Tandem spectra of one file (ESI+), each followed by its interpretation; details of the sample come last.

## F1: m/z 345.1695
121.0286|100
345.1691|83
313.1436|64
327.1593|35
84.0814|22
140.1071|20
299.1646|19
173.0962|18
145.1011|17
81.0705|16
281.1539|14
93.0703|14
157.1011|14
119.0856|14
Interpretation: Level 4: C20H25O5+. Elutes at 478 s.
Peaks:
345.1691 C20H25O5+ (precursor)
327.1593 C20H23O4+ loss of H2O
313.1436 C19H21O4+ loss of CH4O
299.1646 C19H23O3+ loss of CH2O2
281.1539 C19H21O2+ loss of CH2O2 + H2O
173.0962 C12H13O+
121.0286 C7H5O2+
119.0856 C9H11+
93.0703 C7H9+
81.0705 C6H9+

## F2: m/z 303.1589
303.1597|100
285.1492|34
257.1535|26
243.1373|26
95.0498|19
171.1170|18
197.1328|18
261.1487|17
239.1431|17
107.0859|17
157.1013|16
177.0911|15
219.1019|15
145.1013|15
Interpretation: The ion is C18H23O4+. Elutes at 479 s.
Peaks:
303.1597 C18H23O4+ (precursor)
285.1492 C18H21O3+ loss of H2O
261.1487 C16H21O3+ loss of C2H2O
257.1535 C17H21O2+ loss of CH2O2
239.1431 C17H19O+ loss of CH2O2 + H2O
219.1019 C13H15O3+ loss of C5H8O
197.1328 C15H17+
177.0911 C11H13O2+
171.1170 C13H15+
107.0859 C8H11+
95.0498 C6H7O+

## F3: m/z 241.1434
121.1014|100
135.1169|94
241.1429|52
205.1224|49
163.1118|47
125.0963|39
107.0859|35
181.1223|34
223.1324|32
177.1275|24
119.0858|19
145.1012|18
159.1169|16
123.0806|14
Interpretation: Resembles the [M+H]+ spectrum of 12-hydroxyjasmonic acid (O=C(O)CC1CCC(=O)C1CC=CCCO, m/z 227.1278); the precursor differs by +CH2. Likely C13H20O4, observed as [M+H]+. Treat the relationship as a lead only. Elutes at 480 s.
Peaks:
241.1429 C13H21O4+ (precursor)
205.1224 C13H17O2+ loss of 2 H2O
181.1223 C11H17O2+ loss of C2H4O2
177.1275 C12H17O+ loss of CH2O2 + H2O
163.1118 C11H15O+ loss of C2H6O3
159.1169 C12H15+ loss of CH6O4
135.1169 C10H15+
123.0806 C8H11O+
119.0858 C9H11+
107.0859 C8H11+

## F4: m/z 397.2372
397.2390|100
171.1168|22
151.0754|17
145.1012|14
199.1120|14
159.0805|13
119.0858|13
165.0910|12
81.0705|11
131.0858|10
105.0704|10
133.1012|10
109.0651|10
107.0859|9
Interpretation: C25H33O4+; most likely C25H32O4 as [M+H]+. No structure assigned. Likely class: Prenol lipids. Elutes at 480 s.
Peaks:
397.2390 C25H33O4+ (precursor)
199.1120 C14H15O+
171.1168 C13H15+
165.0910 C10H13O2+
159.0805 C11H11O+
151.0754 C9H11O2+
131.0858 C10H11+
119.0858 C9H11+
109.0651 C7H9O+
107.0859 C8H11+
105.0704 C8H9+
81.0705 C6H9+

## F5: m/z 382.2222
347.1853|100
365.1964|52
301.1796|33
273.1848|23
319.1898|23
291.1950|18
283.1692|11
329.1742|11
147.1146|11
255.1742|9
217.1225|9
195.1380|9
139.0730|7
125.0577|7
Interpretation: C20H32NO6+; most likely C20H28O6 as [M+NH4]+. No structure assigned. Elutes at 481 s.
Peaks:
365.1964 C20H29O6+ loss of NH3
347.1853 C20H27O5+ loss of H2O + NH3
283.1692 C19H23O2+ loss of CH9NO4
273.1848 C18H25O2+
255.1742 C18H23O+
217.1225 C14H17O2+
195.1380 C12H19O2+

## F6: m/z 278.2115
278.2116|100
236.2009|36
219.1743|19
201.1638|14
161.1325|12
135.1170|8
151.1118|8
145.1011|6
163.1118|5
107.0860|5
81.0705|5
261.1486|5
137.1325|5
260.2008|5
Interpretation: The ion is C17H28NO2+. Elutes at 483 s.
Peaks:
278.2116 C17H28NO2+ (precursor)
260.2008 C17H26NO+ loss of H2O
236.2009 C15H26NO+ loss of C2H2O
219.1743 C15H23O+ loss of C2H5NO
201.1638 C15H21+ loss of C2H7NO2
163.1118 C11H15O+
161.1325 C12H17+
151.1118 C10H15O+
137.1325 C10H17+
135.1170 C10H15+
107.0860 C8H11+
81.0705 C6H9+

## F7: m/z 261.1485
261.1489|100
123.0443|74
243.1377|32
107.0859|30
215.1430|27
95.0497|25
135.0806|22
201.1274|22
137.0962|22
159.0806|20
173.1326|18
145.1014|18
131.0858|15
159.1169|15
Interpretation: The ion is C16H21O3+. Elutes at 484 s.
Peaks:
261.1489 C16H21O3+ (precursor)
243.1377 C16H19O2+ loss of H2O
215.1430 C15H19O+ loss of CH2O2
201.1274 C14H17O+ loss of C2H4O2
173.1326 C13H17+ loss of C3H4O3
159.1169 C12H15+
159.0806 C11H11O+
137.0962 C9H13O+
135.0806 C9H11O+
131.0858 C10H11+
123.0443 C7H7O2+
107.0859 C8H11+
95.0497 C6H7O+

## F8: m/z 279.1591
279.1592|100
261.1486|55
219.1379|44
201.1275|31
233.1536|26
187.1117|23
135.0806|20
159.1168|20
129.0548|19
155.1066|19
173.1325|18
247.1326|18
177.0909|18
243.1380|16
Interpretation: C16H23O4+; most likely C16H22O4 as [M+H]+. No structure assigned. Elutes at 484 s.
Peaks:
279.1592 C16H23O4+ (precursor)
261.1486 C16H21O3+ loss of H2O
247.1326 C15H19O3+ loss of CH4O
243.1380 C16H19O2+ loss of 2 H2O
233.1536 C15H21O2+ loss of CH2O2
219.1379 C14H19O2+ loss of C2H4O2
201.1275 C14H17O+ loss of C2H6O3
187.1117 C13H15O+ loss of C3H8O3
177.0909 C11H13O2+
173.1325 C13H17+
159.1168 C12H15+
155.1066 C9H15O2+
135.0806 C9H11O+
129.0548 C6H9O3+

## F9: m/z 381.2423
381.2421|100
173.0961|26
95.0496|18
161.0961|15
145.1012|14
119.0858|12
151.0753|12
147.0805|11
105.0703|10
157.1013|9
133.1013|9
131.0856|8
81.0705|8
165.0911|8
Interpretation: The ion is C25H33O3+. Elutes at 485 s.
Peaks:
381.2421 C25H33O3+ (precursor)
173.0961 C12H13O+
165.0911 C10H13O2+
161.0961 C11H13O+
151.0753 C9H11O2+
147.0805 C10H11O+
131.0856 C10H11+
119.0858 C9H11+
105.0703 C8H9+
95.0496 C6H7O+
81.0705 C6H9+

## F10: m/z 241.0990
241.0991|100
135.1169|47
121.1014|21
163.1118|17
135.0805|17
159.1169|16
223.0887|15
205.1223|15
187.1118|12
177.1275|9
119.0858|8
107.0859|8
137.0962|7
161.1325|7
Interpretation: The ion is C13H18ClO2+. Elutes at 486 s.
Peaks:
241.0991 C13H18ClO2+ (precursor)
223.0887 C13H16ClO+ loss of H2O
205.1223 C13H17O2+ loss of HCl
187.1118 C13H15O+ loss of H3ClO
177.1275 C12H17O+ loss of CHClO
163.1118 C11H15O+ loss of C2H3ClO
161.1325 C12H17+ loss of CHClO2
159.1169 C12H15+ loss of CH3ClO2
137.0962 C9H13O+
135.1169 C10H15+
135.0805 C9H11O+
119.0858 C9H11+
107.0859 C8H11+

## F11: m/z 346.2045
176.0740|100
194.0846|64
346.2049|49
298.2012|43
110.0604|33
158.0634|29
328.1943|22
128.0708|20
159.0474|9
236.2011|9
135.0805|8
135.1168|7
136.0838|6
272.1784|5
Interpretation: Best ion formula, uncertain: C17H32NO4S+. Elutes at 486 s.
Peaks:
346.2049 C17H32NO4S+ (precursor)
328.1943 C17H30NO3S+ loss of H2O
298.2012 C16H28NO4+ loss of CH4S
236.2011 C15H26NO+
194.0846 C7H16NO3S+
176.0740 C7H14NO2S+
159.0474 C7H11O2S+
158.0634 C7H12NOS+
135.1168 C10H15+
135.0805 C9H11O+
128.0708 C6H10NO2+
110.0604 C6H8NO+

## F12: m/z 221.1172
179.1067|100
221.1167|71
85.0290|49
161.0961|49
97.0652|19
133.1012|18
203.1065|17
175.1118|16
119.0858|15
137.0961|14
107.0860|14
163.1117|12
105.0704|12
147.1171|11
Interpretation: C13H17O3+; most likely C13H16O3 as [M+H]+. No structure assigned. Elutes at 487 s.
Peaks:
221.1167 C13H17O3+ (precursor)
203.1065 C13H15O2+ loss of H2O
179.1067 C11H15O2+ loss of C2H2O
175.1118 C12H15O+ loss of CH2O2
163.1117 C11H15O+ loss of C2H2O2
161.0961 C11H13O+ loss of C2H4O2
147.1171 C11H15+ loss of C2H2O3
137.0961 C9H13O+ loss of C4H4O2
119.0858 C9H11+
107.0860 C8H11+
105.0704 C8H9+
97.0652 C6H9O+
85.0290 C4H5O2+
Ranked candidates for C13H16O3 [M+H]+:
CC(=O)C=CC12OC1(C)C=CC(=O)C2(C)C (0.18)
none of these (0.82)

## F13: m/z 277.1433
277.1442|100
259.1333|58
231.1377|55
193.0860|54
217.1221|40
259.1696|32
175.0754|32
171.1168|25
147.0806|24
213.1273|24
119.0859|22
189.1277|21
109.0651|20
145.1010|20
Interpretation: The ion is C16H21O4+. Elutes at 488 s.
Peaks:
277.1442 C16H21O4+ (precursor)
259.1333 C16H19O3+ loss of H2O
231.1377 C15H19O2+ loss of CH2O2
217.1221 C14H17O2+ loss of C2H4O2
213.1273 C15H17O+ loss of CH2O2 + H2O
193.0860 C11H13O3+ loss of C5H8O
189.1277 C13H17O+ loss of C3H4O3
175.0754 C11H11O2+
171.1168 C13H15+
147.0806 C10H11O+
119.0859 C9H11+
109.0651 C7H9O+

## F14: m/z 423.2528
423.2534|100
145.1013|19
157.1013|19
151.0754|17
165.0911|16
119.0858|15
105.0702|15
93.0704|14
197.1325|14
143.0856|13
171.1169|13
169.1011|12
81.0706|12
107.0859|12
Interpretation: The ion is C27H35O4+. Elutes at 489 s.
Peaks:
423.2534 C27H35O4+ (precursor)
197.1325 C15H17+
171.1169 C13H15+
169.1011 C13H13+
165.0911 C10H13O2+
151.0754 C9H11O2+
143.0856 C11H11+
119.0858 C9H11+
107.0859 C8H11+
105.0702 C8H9+
93.0704 C7H9+
81.0706 C6H9+

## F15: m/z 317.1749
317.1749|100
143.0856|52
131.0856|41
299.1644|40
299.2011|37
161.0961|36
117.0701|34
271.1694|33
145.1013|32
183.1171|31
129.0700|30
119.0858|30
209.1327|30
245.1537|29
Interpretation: The ion is C19H25O4+. Elutes at 489 s.
Peaks:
317.1749 C19H25O4+ (precursor)
299.1644 C19H23O3+ loss of H2O
271.1694 C18H23O2+ loss of CH2O2
245.1537 C16H21O2+ loss of C3H4O2
209.1327 C16H17+
183.1171 C14H15+
161.0961 C11H13O+
143.0856 C11H11+
131.0856 C10H11+
129.0700 C10H9+
119.0858 C9H11+
117.0701 C9H9+

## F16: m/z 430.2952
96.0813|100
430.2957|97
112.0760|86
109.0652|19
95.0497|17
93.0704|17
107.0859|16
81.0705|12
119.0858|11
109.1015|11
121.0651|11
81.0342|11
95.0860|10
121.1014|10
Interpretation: The ion is C26H40NO4+. Elutes at 491 s.
Peaks:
430.2957 C26H40NO4+ (precursor)
121.0651 C8H9O+
119.0858 C9H11+
112.0760 C6H10NO+
109.1015 C8H13+
109.0652 C7H9O+
107.0859 C8H11+
96.0813 C6H10N+
95.0860 C7H11+
95.0497 C6H7O+
93.0704 C7H9+
81.0705 C6H9+
81.0342 C5H5O+

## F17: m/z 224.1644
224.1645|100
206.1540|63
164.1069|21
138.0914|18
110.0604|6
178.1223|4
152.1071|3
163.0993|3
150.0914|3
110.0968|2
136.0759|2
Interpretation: The ion is C13H22NO2+. Elutes at 494 s.
Peaks:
224.1645 C13H22NO2+ (precursor)
206.1540 C13H20NO+ loss of H2O
178.1223 C11H16NO+ loss of C2H6O
164.1069 C10H14NO+ loss of C3H8O
152.1071 C9H14NO+ loss of C4H8O
150.0914 C9H12NO+ loss of C4H10O
138.0914 C8H12NO+ loss of C5H10O
110.0604 C6H8NO+

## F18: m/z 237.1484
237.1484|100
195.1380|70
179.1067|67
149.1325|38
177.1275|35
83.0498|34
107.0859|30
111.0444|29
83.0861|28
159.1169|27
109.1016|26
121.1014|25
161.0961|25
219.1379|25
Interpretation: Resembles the [M+H-2H2O]+ spectrum of Dihydroartemisinin (CC1CCC2C(C)C(O)OC3OC4(C)CCC1C32OO4, m/z 249.1485); the precursor differs by -C. That gives C14H21O3+. The scaffold is a hypothesis. Elutes at 494 s.
Peaks:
237.1484 C14H21O3+ (precursor)
219.1379 C14H19O2+ loss of H2O
179.1067 C11H15O2+ loss of C3H6O
177.1275 C12H17O+ loss of C2H4O2
161.0961 C11H13O+ loss of C3H8O2
159.1169 C12H15+ loss of C2H6O3
149.1325 C11H17+ loss of C3H4O3
109.1016 C8H13+
107.0859 C8H11+
83.0861 C6H11+
83.0498 C5H7O+

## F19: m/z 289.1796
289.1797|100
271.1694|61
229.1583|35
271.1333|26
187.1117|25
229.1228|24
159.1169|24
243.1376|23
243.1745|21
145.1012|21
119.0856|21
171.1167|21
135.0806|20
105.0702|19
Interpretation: The ion is C18H25O3+. Elutes at 494 s.
Peaks:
289.1797 C18H25O3+ (precursor)
271.1694 C18H23O2+ loss of H2O
243.1745 C17H23O+ loss of CH2O2
229.1583 C16H21O+ loss of C2H4O2
229.1228 C15H17O2+ loss of C3H8O
187.1117 C13H15O+
171.1167 C13H15+
159.1169 C12H15+
135.0806 C9H11O+
119.0856 C9H11+
105.0702 C8H9+

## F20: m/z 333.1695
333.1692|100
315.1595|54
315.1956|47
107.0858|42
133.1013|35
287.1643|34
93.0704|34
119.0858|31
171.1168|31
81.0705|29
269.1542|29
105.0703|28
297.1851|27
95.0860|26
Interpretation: The ion is C19H25O5+. Elutes at 495 s.
Peaks:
333.1692 C19H25O5+ (precursor)
315.1595 C19H23O4+ loss of H2O
287.1643 C18H23O3+ loss of CH2O2
269.1542 C18H21O2+ loss of CH2O2 + H2O
171.1168 C13H15+
119.0858 C9H11+
107.0858 C8H11+
105.0703 C8H9+
95.0860 C7H11+
93.0704 C7H9+
81.0705 C6H9+

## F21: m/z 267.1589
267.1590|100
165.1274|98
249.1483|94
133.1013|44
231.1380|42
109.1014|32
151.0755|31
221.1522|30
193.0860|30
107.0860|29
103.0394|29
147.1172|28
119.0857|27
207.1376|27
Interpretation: The ion is C15H23O4+. Elutes at 495 s.
Peaks:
267.1590 C15H23O4+ (precursor)
249.1483 C15H21O3+ loss of H2O
231.1380 C15H19O2+ loss of 2 H2O
207.1376 C13H19O2+ loss of C2H4O2
193.0860 C11H13O3+ loss of C4H10O
165.1274 C11H17O+
151.0755 C9H11O2+
147.1172 C11H15+
119.0857 C9H11+
109.1014 C8H13+
107.0860 C8H11+
103.0394 C4H7O3+

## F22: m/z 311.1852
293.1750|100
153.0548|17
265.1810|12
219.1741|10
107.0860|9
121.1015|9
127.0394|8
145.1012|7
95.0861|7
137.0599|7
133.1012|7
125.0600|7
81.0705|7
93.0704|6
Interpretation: C17H27O5+; most likely C17H26O5 as [M+H]+. No structure assigned. Elutes at 496 s.
Peaks:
293.1750 C17H25O4+ loss of H2O
265.1810 C16H25O3+ loss of CH2O2
219.1741 C15H23O+ loss of C2H4O4
153.0548 C8H9O3+
137.0599 C8H9O2+
127.0394 C6H7O3+
125.0600 C7H9O2+
107.0860 C8H11+
95.0861 C7H11+
93.0704 C7H9+
81.0705 C6H9+

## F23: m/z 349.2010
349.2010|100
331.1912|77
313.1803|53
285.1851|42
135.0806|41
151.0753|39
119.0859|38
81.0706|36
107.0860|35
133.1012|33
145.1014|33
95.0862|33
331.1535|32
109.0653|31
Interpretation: The ion is C20H29O5+. Elutes at 497 s.
Peaks:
349.2010 C20H29O5+ (precursor)
331.1912 C20H27O4+ loss of H2O
313.1803 C20H25O3+ loss of 2 H2O
285.1851 C19H25O2+ loss of CH2O2 + H2O
151.0753 C9H11O2+
135.0806 C9H11O+
119.0859 C9H11+
109.0653 C7H9O+
107.0860 C8H11+
95.0862 C7H11+
81.0706 C6H9+

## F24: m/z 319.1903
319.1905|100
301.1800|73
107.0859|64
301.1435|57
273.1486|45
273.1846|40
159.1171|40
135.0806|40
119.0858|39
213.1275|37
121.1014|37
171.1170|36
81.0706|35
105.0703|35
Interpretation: The ion is C19H27O4+. Elutes at 497 s.
Peaks:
319.1905 C19H27O4+ (precursor)
301.1800 C19H25O3+ loss of H2O
273.1486 C17H21O3+ loss of C2H6O
213.1275 C15H17O+
171.1170 C13H15+
159.1171 C12H15+
135.0806 C9H11O+
119.0858 C9H11+
107.0859 C8H11+
105.0703 C8H9+
81.0706 C6H9+

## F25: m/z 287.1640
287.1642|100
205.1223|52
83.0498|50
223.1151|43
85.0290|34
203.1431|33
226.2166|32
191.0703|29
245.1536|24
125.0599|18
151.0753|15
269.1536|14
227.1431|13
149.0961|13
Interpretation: The ion is C18H23O3+. Elutes at 498 s.
Peaks:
287.1642 C18H23O3+ (precursor)
269.1536 C18H21O2+ loss of H2O
245.1536 C16H21O2+ loss of C2H2O
227.1431 C16H19O+ loss of C2H4O2
205.1223 C13H17O2+ loss of C5H6O
203.1431 C14H19O+ loss of C4H4O2
191.0703 C11H11O3+ loss of C7H12
151.0753 C9H11O2+
149.0961 C10H13O+
125.0599 C7H9O2+
85.0290 C4H5O2+
83.0498 C5H7O+

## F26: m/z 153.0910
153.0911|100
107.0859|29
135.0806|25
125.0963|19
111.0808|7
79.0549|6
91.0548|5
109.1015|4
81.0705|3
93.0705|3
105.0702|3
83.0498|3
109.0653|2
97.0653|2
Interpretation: The ion is C9H13O2+. Elutes at 499 s.
Peaks:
153.0911 C9H13O2+ (precursor)
135.0806 C9H11O+ loss of H2O
125.0963 C8H13O+ loss of CO
111.0808 C7H11O+ loss of C2H2O
109.1015 C8H13+ loss of CO2
109.0653 C7H9O+ loss of C2H4O
107.0859 C8H11+ loss of CH2O2
105.0702 C8H9+ loss of CH4O2
97.0653 C6H9O+ loss of C3H4O
93.0705 C7H9+ loss of C2H4O2
91.0548 C7H7+ loss of C2H6O2
83.0498 C5H7O+ loss of C4H6O
81.0705 C6H9+ loss of C3H4O2
79.0549 C6H7+ loss of C3H6O2

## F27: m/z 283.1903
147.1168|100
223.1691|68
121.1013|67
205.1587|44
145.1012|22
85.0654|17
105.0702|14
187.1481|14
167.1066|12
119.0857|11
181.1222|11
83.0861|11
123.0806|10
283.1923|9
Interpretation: C16H27O4+; most likely C16H26O4 as [M+H]+. No structure assigned. Elutes at 500 s.
Peaks:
283.1923 C16H27O4+ (precursor)
223.1691 C14H23O2+ loss of C2H4O2
205.1587 C14H21O+ loss of C2H6O3
187.1481 C14H19+ loss of C2H8O4
181.1222 C11H17O2+
167.1066 C10H15O2+
147.1168 C11H15+
123.0806 C8H11O+
119.0857 C9H11+
105.0702 C8H9+
85.0654 C5H9O+
83.0861 C6H11+

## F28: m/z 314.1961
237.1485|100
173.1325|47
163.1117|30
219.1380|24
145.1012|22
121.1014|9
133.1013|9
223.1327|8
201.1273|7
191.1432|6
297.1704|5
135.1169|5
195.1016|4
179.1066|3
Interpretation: The ion is C16H28NO5+. Elutes at 500 s.
Peaks:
297.1704 C16H25O5+ loss of NH3
237.1485 C14H21O3+ loss of C2H7NO2
223.1327 C13H19O3+ loss of C3H9NO2
219.1380 C14H19O2+ loss of C2H9NO3
201.1273 C14H17O+
191.1432 C13H19O+
173.1325 C13H17+
163.1117 C11H15O+
135.1169 C10H15+

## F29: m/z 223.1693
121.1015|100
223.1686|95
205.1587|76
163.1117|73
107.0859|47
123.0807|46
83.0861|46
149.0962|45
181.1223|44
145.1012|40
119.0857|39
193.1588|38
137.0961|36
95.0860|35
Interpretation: The ion is C14H23O2+. Possibly an in-source product of F27. Elutes at 500 s.
Peaks:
223.1686 C14H23O2+ (precursor)
205.1587 C14H21O+ loss of H2O
193.1588 C13H21O+ loss of CH2O
181.1223 C11H17O2+ loss of C3H6
163.1117 C11H15O+ loss of C3H8O
149.0962 C10H13O+ loss of C4H10O
137.0961 C9H13O+ loss of C5H10O
123.0807 C8H11O+
119.0857 C9H11+
107.0859 C8H11+
95.0860 C7H11+
83.0861 C6H11+

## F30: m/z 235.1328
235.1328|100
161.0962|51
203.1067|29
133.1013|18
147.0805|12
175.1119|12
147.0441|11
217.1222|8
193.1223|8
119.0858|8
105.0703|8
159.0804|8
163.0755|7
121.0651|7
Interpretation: The ion is C14H19O3+. Elutes at 501 s.
Peaks:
235.1328 C14H19O3+ (precursor)
217.1222 C14H17O2+ loss of H2O
203.1067 C13H15O2+ loss of CH4O
193.1223 C12H17O2+ loss of C2H2O
175.1119 C12H15O+ loss of C2H4O2
163.0755 C10H11O2+ loss of C4H8O
161.0962 C11H13O+ loss of C3H6O2
159.0804 C11H11O+ loss of C3H8O2
147.0805 C10H11O+ loss of C4H8O2
147.0441 C9H7O2+ loss of C5H12O
121.0651 C8H9O+
119.0858 C9H11+
105.0703 C8H9+

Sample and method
Source given for the study: environmental samples
Mass spectrometer: Q Exactive
Preparation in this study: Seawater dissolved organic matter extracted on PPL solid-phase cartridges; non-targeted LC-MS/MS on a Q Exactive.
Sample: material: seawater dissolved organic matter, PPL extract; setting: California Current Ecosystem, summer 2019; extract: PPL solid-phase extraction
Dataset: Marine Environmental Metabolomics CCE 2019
